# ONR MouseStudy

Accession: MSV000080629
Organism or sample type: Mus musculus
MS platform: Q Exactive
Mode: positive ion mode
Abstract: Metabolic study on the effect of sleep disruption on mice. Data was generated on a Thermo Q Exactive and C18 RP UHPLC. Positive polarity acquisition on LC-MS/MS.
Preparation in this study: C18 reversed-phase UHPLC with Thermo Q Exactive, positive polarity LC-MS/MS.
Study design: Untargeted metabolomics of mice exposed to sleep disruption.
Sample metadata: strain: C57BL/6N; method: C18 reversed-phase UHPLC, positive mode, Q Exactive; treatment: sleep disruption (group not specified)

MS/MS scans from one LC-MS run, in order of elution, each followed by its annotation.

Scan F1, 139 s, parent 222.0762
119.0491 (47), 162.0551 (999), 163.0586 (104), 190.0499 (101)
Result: Fragment formulas: 190.0499 C10H8NO3+, 162.0551 C9H8NO2+. Ion C11H12NO4+, likely [M+H]+ of C11H11NO4; structure open.
Possible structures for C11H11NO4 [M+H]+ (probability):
Methyl 5-hydroxyoxindole-3-acetate, COC(=O)CC1C(=O)Nc2ccc(O)cc21 (0.12)
not listed (0.88)

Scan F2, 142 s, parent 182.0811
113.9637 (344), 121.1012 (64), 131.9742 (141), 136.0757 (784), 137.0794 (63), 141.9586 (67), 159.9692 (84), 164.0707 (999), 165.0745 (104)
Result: Fragment formulas: 164.0707 C9H10NO2+, 136.0757 C8H10NO+. Ion C9H12NO3+, likely [M+H]+ of C9H11NO3; structure open.

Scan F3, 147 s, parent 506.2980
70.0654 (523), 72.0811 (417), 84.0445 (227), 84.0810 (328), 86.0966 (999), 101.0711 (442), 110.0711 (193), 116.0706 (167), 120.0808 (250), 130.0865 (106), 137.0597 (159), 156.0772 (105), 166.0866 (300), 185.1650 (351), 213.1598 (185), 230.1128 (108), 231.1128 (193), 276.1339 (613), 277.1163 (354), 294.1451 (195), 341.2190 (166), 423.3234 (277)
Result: Fragment formulas: 276.1339 C14H18N3O3+, 86.0966 C5H12N+. Ion C25H40N5O6+, likely [M+H]+ of C25H39N5O6; structure open. Class: Polypeptides.
Possible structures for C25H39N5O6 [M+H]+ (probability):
CCC(C)C(N)C(=O)NC(C(=O)NC(CCC(N)=O)C(=O)NC(Cc1ccccc1)C(=O)O)C(C)C (in silico) (0.20)
not listed (0.80)

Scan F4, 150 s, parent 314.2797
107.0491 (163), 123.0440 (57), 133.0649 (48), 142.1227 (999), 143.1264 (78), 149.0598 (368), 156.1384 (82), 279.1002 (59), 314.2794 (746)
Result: Peaks explained: 156.1384 C9H18NO+, 149.0598 C9H9O2+, 142.1227 C8H16NO+, 107.0491 C7H7O+. Ion C17H36N3O2+; neutral C17H35N3O2, RDBE 2; structure open.

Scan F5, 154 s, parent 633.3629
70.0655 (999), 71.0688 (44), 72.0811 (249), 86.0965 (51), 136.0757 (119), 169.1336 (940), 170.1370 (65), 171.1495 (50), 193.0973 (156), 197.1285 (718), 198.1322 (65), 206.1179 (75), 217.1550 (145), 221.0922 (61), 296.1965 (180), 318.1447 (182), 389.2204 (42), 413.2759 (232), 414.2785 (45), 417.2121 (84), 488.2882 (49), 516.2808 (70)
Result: Assigned ions: 413.2759 C20H37N4O5+, 318.1447 C16H20N3O4+, 197.1285 C10H17N2O2+, 169.1336 C9H17N2O+, 72.0811 C4H10N+, 70.0655 C4H8N+. Ion C31H49N6O8+, likely [M+H]+ of C31H48N6O8; structure open.
Possible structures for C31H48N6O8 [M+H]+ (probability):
CC(C)C(NC(=O)C(NC(=O)C(NC(=O)C1CCCN1C(=O)C(Cc1ccc(O)cc1)NC(=O)CN)C(C)C)C(C)C)C(=O)O (in silico) (0.22)
not listed (0.78)

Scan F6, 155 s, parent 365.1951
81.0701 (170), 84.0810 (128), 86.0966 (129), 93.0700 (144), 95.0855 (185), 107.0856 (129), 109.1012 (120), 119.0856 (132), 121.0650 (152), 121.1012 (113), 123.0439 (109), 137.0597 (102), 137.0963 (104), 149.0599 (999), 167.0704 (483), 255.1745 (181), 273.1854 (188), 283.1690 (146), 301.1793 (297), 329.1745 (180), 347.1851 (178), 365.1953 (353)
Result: Level 4: C20H28O6 | [M+H]+.

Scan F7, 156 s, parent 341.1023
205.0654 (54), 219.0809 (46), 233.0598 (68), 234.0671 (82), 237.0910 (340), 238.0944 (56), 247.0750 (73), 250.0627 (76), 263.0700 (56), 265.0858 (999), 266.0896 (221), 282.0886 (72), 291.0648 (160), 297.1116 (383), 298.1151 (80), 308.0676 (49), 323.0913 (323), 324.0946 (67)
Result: Fragment formulas: 323.0913 C19H15O5+, 297.1116 C18H17O4+, 265.0858 C17H13O3+, 237.0910 C16H13O2+. Ion C19H17O6+, likely [M+H]+ of C19H16O6; structure open.

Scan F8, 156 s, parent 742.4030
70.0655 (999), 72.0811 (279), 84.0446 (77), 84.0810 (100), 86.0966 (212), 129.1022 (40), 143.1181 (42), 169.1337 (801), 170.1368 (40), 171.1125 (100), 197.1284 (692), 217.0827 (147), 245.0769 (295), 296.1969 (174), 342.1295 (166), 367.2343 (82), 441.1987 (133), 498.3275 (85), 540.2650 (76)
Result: Main product ions: 197.1284 C10H17N2O2+, 169.1337 C9H17N2O+, 70.0655 C4H8N+. Ion C33H56N7O12+, likely [M+H]+ of C33H55N7O12; structure open.

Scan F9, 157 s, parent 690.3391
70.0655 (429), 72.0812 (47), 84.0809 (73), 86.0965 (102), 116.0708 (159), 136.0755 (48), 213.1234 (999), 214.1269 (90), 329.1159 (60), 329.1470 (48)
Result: Fragments: 213.1234 C10H17N2O3+, 116.0708 C5H10NO2+, 86.0965 C5H12N+, 70.0655 C4H8N+. Ion formula C30H52N5O11S+; adduct and structure open.

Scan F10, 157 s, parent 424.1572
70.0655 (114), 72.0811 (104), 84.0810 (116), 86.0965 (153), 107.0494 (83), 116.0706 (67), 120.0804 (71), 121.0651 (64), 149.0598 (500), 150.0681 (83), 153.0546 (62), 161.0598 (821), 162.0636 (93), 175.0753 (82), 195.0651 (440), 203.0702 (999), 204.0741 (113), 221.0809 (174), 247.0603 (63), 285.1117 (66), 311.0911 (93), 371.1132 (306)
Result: Assigned ions: 203.0702 C12H11O3+, 161.0598 C10H9O2+. Ion C20H26NO9+, likely [M+NH4]+ of C20H22O9; structure open.
Possible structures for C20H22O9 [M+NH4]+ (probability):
COc1cc(C(O)C(Oc2ccc(CCC(=O)O)cc2OC)C(=O)O)ccc1O (in silico) (0.15)
COC(=O)C(c1ccc(O)c(OC)c1)C(CO)Oc1ccc(C(=O)O)cc1OC (0.03)
not listed (0.82)

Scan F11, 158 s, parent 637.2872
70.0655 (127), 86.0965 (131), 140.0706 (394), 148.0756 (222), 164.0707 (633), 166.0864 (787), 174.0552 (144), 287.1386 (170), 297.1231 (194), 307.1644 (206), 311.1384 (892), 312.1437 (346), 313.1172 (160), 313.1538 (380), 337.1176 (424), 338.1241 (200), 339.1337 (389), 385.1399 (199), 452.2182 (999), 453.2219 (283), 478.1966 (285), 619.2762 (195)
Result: Fragments: 452.2182 C25H30N3O5+, 311.1384 C18H19N2O3+, 166.0864 C9H12NO2+, 164.0707 C9H10NO2+. Ion C33H41N4O9+, likely [M+H]+ of C33H40N4O9; structure open. Class: Tetrapyrroles and derivatives.
Possible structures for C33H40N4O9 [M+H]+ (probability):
CC1=C(CCC(=O)O)C(=Cc2[nH]c(CC3NC(=O)C(C(O)CO)=C3C)c(C)c2CCC(=O)O)N=C1C=C1NC(=O)C(C)=C1CCO (in silico) (0.06)
Cc1c(C=O)[nH]c(Cc2[nH]c3c(c2C)C(=O)C(C(=O)O)C3c2[nH]c(CC3NC(=O)C(CO)C3C)c(C)c2CCC(=O)O)c1CCO (in silico) (0.05)
not listed (0.89)

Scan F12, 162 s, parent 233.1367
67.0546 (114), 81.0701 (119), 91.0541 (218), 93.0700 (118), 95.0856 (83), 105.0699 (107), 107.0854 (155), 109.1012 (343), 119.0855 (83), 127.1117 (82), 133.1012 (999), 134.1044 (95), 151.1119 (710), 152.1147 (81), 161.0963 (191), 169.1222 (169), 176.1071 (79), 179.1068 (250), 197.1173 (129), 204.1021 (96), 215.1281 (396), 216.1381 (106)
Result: Fragment formulas: 215.1281 C11H19O4+, 179.1068 C11H15O2+, 151.1119 C10H15O+, 109.1012 C8H13+. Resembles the [M+H]+ spectrum of Hydroxysebacic acid (O=C(O)CCCCCCC(O)CC(=O)O, m/z 219.1227); the precursor differs by +CH2. That gives C11H20O5 ([M+H]+). The formula is firmer than the structure.

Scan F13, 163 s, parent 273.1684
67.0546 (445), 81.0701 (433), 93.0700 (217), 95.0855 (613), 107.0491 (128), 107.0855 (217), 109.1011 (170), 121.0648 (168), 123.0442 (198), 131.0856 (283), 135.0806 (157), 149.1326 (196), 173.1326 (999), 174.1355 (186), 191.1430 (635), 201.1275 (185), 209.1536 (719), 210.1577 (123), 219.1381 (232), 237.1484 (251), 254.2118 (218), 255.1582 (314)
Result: Fragments: 209.1536 C13H21O2+, 173.1326 C13H17+. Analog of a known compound (O=C(O)CCCCCCCCCCC(=O)CCCCC(=O)O); mass difference -42.0470, -C3H6. Formula C14H24O5, [M+H]+. The scaffold is a hypothesis.

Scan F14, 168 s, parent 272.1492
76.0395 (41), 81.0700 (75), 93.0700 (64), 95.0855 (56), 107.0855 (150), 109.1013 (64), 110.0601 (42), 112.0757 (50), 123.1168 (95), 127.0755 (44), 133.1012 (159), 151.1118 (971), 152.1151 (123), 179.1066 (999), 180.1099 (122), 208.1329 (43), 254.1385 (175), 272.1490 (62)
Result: Fragment formulas: 254.1385 C13H20NO4+, 179.1066 C11H15O2+, 151.1118 C10H15O+, 107.0855 C8H11+. Ion C13H22NO5+, likely [M+H]+ of C13H21NO5; structure open. Class: Carboxylic acids and derivatives.

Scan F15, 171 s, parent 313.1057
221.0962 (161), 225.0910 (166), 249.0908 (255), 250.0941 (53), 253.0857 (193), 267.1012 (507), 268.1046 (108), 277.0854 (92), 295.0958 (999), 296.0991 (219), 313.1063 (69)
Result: Assigned ions: 295.0958 C18H15O4+, 267.1012 C17H15O3+, 253.0857 C16H13O3+, 249.0908 C17H13O2+. Ion C18H17O5+, likely [M+H]+ of C18H16O5; structure open.

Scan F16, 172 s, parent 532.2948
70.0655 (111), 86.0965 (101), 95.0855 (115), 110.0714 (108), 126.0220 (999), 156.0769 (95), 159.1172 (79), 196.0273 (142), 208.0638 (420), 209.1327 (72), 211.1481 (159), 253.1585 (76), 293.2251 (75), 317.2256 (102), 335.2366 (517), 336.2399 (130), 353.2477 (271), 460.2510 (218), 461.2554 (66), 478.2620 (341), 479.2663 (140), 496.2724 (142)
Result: Assigned ions: 478.2620 C26H40NO5S+, 460.2510 C26H38NO4S+, 353.2477 C24H33O2+, 335.2366 C24H31O+, 208.0638 C7H14NO4S+, 126.0220 C2H8NO3S+. Ion formula C26H46NO8S+; adduct and structure open. Class: Steroids and steroid derivatives.

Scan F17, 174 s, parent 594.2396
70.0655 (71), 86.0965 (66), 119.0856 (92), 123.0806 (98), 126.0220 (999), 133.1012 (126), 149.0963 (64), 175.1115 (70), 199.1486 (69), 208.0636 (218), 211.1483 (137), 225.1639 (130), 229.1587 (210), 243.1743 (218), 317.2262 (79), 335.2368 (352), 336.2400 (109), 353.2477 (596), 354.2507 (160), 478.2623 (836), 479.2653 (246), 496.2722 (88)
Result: Fragments: 478.2623 C22H40NO10+, 353.2477 C24H33O2+, 126.0220 C2H8NO3S+. Ion C26H44NO10S2+, likely [M+H]+ of C26H43NO10S2; structure open. Class: Steroids and steroid derivatives.
Possible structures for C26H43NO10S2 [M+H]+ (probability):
CC(CCC(=O)NCCS(=O)(=O)O)C1CCC2C3C(OS(=O)(=O)O)CC4CC(=O)CCC4(C)C3CC(O)C12C (in silico) (0.08)
CC(CCC(=O)NCCS(=O)(=O)O)C1CCC2C3C(O)C=C4CC(OS(=O)(=O)O)CCC4(C)C3CC(O)C12C (0.07)
CC(CCC(=O)NCCS(=O)(=O)O)C1CCC2C3C(O)CC4CC(=O)CCC4(C)C3CC(OS(=O)(=O)O)C12C (in silico) (0.06)
not listed (0.79)

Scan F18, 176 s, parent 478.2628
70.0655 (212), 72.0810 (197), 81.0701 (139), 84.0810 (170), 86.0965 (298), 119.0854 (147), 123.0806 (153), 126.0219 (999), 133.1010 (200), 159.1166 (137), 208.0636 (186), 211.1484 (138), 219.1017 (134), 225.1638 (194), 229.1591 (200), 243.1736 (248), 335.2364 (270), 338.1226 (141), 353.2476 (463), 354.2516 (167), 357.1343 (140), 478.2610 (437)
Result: Fragments: 353.2476 C24H33O2+, 335.2364 C24H31O+, 126.0219 C2H8NO3S+, 86.0965 C5H12N+. Ion formula C26H40NO5S+; adduct and structure open. Class: Steroids and steroid derivatives. Possibly formed in the source.

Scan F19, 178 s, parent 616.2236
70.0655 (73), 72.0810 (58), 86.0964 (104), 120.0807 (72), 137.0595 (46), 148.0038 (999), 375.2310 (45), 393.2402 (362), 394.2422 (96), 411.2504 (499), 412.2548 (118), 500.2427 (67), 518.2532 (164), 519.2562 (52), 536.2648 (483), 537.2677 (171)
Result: Ion C26H43NNaO10S2+, likely [M+Na]+ of C26H43NO10S2; structure open. Class: Steroids and steroid derivatives.
Possible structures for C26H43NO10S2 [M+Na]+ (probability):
CC(CCC(=O)NCCS(=O)(=O)O)C1CCC2C3C(=O)CC4CC(OS(=O)(=O)O)CCC4(C)C3CC(O)C12C (in silico) (0.07)
CC(CCC(=O)NCCS(=O)(=O)O)C1CCC2C3C(OS(=O)(=O)O)CC4CC(=O)CCC4(C)C3CC(O)C12C (in silico) (0.04)
not listed (0.89)

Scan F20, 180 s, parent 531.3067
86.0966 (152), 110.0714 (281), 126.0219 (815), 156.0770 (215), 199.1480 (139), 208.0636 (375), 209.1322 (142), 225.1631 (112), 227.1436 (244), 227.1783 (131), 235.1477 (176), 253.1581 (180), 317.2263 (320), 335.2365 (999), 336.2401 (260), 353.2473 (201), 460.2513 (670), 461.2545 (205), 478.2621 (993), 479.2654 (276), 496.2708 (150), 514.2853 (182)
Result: Fragment formulas: 478.2621 C26H40NO5S+, 460.2513 C26H38NO4S+, 208.0636 C7H14NO4S+, 126.0219 C2H8NO3S+. Ion C26H47N2O7S+, likely [M+NH4]+ of C26H43NO7S; structure open. Class: Steroids and steroid derivatives.
Possible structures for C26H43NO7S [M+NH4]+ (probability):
7-oxo-taurodeoxycholate, CC(CCC(=O)NCCS(=O)(=O)O)C1CCC2C3C(=O)CC4CC(O)CCC4(C)C3CC(O)C12C (0.44)
not listed (0.56)
